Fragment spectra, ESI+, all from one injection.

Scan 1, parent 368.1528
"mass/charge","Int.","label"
"91.0548","9","C7H7+"
"112.0222","8","C5H6NS+"
"117.0697","9","C9H9+"
"135.0804","11","C9H11O+"
"136.9745","9",""
"152.0534","27","C8H10NS+"
"154.0680","19","C8H12NS+"
"165.0952","8","C7H17O2S+"
"166.0685","16","C9H12NS+"
"175.1109","8","C12H15O+"
"187.1102","8",""
"194.0995","7","C11H16NS+"
"195.1012","13","C11H15O3+"
"196.0801","9","C10H14NOS+"
"203.0799","8",""
"208.0806","12",""
"229.0886","7","C11H17O3S+"
"252.1432","7","C14H22NOS+"
"253.0990","8",""
"330.1135","8",""
"332.1297","100","C18H22NO3S+"
"333.1381","19","C18H23NO3S+•"
"348.1285","20",""
"349.1230","10",""
"350.1412","22","C18H24NO4S+"
"352.1532","13",""
"366.1364","9",""
"366.1744","8",""
Assignment: Ion formula C18H26NO5S+; adduct and structure open. Elutes at 169 s.
Structure candidates for C18H25NO5S [M+H]+, most likely first: Estriol sulfamate, CC12CCC3c4ccc(OS(N)(=O)=O)cc4CCC3C1CC(O)C2O: 0.32 | other: 0.68

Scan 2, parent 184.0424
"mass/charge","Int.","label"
"98.9833","7",""
"104.0493","4","C7H6N+"
"111.0256","8","C6H7S+"
"123.0118","6",""
"124.0182","4",""
"138.0365","33","C7H8NS+"
"166.0322","57","C8H8NOS+"
"167.0351","7",""
"168.0465","5",""
"184.0420","100","precursor"
Assignment: Ion C8H10NO2S+, likely [M+H]+ of C8H9NO2S; structure open. Elutes at 170 s.

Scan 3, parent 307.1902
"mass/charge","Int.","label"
"105.0720","7",""
"107.0852","12","C8H11+"
"109.0660","23",""
"109.1013","100","C8H13+"
"110.1055","11",""
"127.1107","16","C8H15O+"
"133.1011","6","C10H13+"
"135.0782","7",""
"137.0595","8","C8H9O2+"
"137.0976","6",""
"145.0999","9",""
"151.0758","11","C9H11O2+"
"151.1103","7",""
"155.1069","7","C9H15O2+"
"159.1166","7","C12H15+"
"160.0829","5",""
"175.1091","6",""
"181.0868","7","C10H13O3+"
"223.1310","5",""
"225.1678","6",""
"229.1592","5","C16H21O+"
"233.1193","5",""
"271.1703","12","C18H23O2+"
"273.1839","6",""
"289.1792","21","C18H25O3+"
"290.1817","8",""
"291.1947","5",""
"307.1908","23","precursor"
Assignment: Ion formula C18H27O4+; adduct and structure open. Elutes at 178 s.

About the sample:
Organism or sample type: Cyanobacteria
Mass spectrometer: maXis
Study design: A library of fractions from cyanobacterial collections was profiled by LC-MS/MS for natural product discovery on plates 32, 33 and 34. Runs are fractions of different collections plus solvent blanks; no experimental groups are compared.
Study: Cyanobacteria Plate 32 33 34
